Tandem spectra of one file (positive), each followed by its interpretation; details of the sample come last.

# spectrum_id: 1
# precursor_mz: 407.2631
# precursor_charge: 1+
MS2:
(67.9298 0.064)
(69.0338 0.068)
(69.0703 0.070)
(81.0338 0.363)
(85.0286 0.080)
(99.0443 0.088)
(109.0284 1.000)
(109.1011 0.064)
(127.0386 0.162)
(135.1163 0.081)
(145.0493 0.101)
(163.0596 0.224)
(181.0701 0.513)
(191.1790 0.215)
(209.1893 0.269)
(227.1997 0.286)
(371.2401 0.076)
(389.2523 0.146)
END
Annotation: Ion C20H39O8+, likely [M+H]+ of C20H38O8; structure open. Class: Fatty Acyls. RT 680 s.
Peak assignments: 69.0338: C4H5O+; 69.0703: C5H9+; 81.0338: C5H5O+; 85.0286: C4H5O2+; 99.0443: C5H7O2+; 109.0284: C6H5O2+; 109.1011: C8H13+; 127.0386: C6H7O3+; 135.1163: C10H15+; 145.0493: C6H9O4+; 163.0596: C6H11O5+; 181.0701: C6H13O6+; 191.1790: C14H23+; 209.1893: C14H25O+; 227.1997: C14H27O2+; 389.2523: C20H37O7+
Structure candidates for C20H38O8 [M+H]+, most likely first: CCCCCCCCCCCC(O)CC(=O)OCC(O)C(O)C(O)C(O)C=O (in silico): 0.12; not listed: 0.88

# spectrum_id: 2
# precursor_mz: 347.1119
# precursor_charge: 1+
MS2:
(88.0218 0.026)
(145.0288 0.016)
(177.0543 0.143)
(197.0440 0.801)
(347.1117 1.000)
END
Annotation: Ion C18H19O7+, likely [M+H]+ of C18H18O7; structure open. Class: Flavonoids. RT 675 s.
Peak assignments: 177.0543: C10H9O3+; 197.0440: C9H9O5+; 347.1117: C18H19O7+ (precursor)
Structure candidates for C18H18O7 [M+H]+, most likely first: COc1cc(C2CC(=O)c3c(cc(OC)c(OC)c3O)O2)ccc1O (in silico): 0.13; 3',5-Dihydroxy-4',6,7-trimethoxyflavanone, COc1ccc(C2CC(=O)c3c(cc(OC)c(OC)c3O)O2)cc1O: 0.07; Agestricin D, COc1cc(C2CC(=O)c3c(cc(OC)c(O)c3OC)O2)ccc1O: 0.05; not listed: 0.75

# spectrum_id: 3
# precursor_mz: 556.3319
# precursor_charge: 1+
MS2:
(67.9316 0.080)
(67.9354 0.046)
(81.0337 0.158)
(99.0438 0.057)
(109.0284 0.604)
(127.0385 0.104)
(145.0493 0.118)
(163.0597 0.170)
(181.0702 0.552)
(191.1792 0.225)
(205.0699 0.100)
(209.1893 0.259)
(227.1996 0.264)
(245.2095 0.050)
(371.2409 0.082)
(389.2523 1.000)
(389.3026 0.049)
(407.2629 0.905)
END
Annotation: Ion C25H50NO12+, likely [M+NH4]+ of C25H46O12; structure open. RT 680 s.
Peak assignments: 81.0337: C5H5O+; 99.0438: C5H7O2+; 109.0284: C6H5O2+; 127.0385: C6H7O3+; 145.0493: C6H9O4+; 163.0597: C6H11O5+; 181.0702: C6H13O6+; 191.1792: C14H23+; 205.0699: C8H13O6+; 209.1893: C14H25O+; 227.1996: C14H27O2+; 389.2523: C20H37O7+; 407.2629: C20H39O8+

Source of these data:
Organism: Solanum
MS platform: Q Exactive Plus
Study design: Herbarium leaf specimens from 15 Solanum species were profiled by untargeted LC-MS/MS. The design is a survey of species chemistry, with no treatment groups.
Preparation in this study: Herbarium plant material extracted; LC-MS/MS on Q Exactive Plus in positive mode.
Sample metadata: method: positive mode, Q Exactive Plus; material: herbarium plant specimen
Project: RFA Herbarium Solanum samples 2018
